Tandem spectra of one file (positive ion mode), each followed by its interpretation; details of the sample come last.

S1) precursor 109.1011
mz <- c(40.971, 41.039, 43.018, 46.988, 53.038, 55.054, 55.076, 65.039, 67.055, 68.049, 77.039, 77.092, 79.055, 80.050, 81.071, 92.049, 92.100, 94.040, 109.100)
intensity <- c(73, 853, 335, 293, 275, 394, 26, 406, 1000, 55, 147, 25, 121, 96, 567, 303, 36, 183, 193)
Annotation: Composition C8H13+; not identified further.

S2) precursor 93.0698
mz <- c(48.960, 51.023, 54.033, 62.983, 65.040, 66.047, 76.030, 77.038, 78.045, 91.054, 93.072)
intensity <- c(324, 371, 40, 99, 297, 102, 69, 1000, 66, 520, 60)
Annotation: Composition C7H9+; not identified further.

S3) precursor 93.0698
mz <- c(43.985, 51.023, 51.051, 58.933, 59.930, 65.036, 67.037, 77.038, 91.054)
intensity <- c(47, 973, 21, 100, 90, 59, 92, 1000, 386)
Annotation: Composition C7H9+; not identified further.

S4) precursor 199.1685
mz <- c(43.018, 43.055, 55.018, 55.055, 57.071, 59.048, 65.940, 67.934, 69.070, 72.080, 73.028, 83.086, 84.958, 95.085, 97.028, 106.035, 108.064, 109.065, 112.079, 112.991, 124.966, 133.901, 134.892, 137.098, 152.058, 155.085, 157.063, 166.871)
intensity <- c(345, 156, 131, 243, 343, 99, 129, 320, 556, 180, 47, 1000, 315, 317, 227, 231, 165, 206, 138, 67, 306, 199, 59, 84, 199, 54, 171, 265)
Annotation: Fragment formulas: 95.085 C7H11+, 83.086 C6H11+, 69.070 C5H9+, 57.071 C4H9+, 55.055 C4H7+, 43.018 C2H3O+. Composition C12H23O2+; not identified further.
Structure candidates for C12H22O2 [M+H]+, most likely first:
  Menthyl acetate, CC(=O)OC1CC(C)CCC1C(C)C, p=0.09
  Citronellyl acetate, CC(=O)OCCC(C)CCC=C(C)C, p=0.06
  none of these, p=0.85

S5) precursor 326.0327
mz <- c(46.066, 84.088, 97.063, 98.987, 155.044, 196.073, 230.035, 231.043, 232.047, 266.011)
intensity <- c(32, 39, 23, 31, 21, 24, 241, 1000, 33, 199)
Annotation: Ion C15H14Cl2NO3+, likely [M+H]+ of C15H13Cl2NO3; structure open. Likely class: Benzene and substituted derivatives.
Structure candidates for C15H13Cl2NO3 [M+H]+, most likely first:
  COC(=O)Cc1ccccc1Nc1c(Cl)cc(O)cc1Cl (in silico), p=0.08
  methyl 2-[2-(2,6-dichloroanilino)-5-hydroxyphenyl]acetate, COC(=O)Cc1cc(O)ccc1Nc1c(Cl)cccc1Cl (in silico), p=0.04
  COC(=O)Cc1ccccc1Nc1c(Cl)ccc(O)c1Cl (in silico), p=0.04
  none of these, p=0.84

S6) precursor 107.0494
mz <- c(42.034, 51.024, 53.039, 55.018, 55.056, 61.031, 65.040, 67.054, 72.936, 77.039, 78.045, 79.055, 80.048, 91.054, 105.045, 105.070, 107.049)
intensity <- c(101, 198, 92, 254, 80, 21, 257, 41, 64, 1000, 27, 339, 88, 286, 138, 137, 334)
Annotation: Composition C7H7O+; not identified further.

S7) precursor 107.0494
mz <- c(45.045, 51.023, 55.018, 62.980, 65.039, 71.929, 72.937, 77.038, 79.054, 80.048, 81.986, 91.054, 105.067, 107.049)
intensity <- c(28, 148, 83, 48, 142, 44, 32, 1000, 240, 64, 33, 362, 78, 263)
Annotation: Main product ions: 79.054 C6H7+, 77.038 C6H5+. Composition C7H7O+; not identified further.

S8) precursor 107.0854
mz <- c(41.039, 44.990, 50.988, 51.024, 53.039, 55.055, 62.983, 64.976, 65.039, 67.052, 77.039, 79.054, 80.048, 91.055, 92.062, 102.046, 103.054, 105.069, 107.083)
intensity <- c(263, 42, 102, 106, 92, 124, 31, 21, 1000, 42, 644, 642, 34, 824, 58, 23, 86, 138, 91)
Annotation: Main product ions: 91.055 C7H7+, 65.039 C5H5+. Composition C8H11+; not identified further.

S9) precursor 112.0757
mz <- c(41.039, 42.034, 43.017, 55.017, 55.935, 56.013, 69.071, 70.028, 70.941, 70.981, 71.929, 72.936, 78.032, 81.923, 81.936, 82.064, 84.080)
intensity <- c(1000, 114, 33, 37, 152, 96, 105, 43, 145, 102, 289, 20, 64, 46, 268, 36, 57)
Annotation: Composition C6H10NO+; not identified further.

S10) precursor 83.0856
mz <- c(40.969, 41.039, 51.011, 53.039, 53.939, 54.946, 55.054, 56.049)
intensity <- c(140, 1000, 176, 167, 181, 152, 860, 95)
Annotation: Assigned ions: 55.054 C4H7+, 53.039 C4H5+, 41.039 C3H5+. Composition C6H11+; not identified further.

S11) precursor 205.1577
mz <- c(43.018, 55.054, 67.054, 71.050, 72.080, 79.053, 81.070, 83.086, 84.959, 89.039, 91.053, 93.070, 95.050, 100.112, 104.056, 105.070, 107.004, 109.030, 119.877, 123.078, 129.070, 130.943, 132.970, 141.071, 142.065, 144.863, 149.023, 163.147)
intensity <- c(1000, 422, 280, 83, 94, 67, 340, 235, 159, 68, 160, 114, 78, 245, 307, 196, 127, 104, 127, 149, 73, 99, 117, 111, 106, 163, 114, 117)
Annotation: Fragments: 105.070 C8H9+, 83.086 C6H11+, 81.070 C6H9+, 67.054 C5H7+, 55.054 C4H7+, 43.018 C2H3O+. Composition C14H21O+; not identified further.

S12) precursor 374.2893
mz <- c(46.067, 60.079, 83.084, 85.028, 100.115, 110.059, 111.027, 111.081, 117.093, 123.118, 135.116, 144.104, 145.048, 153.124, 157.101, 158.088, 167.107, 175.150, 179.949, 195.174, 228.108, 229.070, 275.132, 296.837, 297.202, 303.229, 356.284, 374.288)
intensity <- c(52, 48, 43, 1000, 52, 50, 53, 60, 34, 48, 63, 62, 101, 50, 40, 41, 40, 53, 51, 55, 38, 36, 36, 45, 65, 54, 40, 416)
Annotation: Fragments: 195.174 C13H23O+, 145.048 C6H9O4+, 135.116 C10H15+, 111.081 C7H11O+, 110.059 C6H8NO+, 85.028 C4H5O2+. Fragments are those of a acylcarnitine. Mass fits CAR 13:0;O, C20H39NO5, as [M+H]+.

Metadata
Species: Homo sapiens
Mass spectrometer: 6545 Q-TOF LC/MS
Dataset: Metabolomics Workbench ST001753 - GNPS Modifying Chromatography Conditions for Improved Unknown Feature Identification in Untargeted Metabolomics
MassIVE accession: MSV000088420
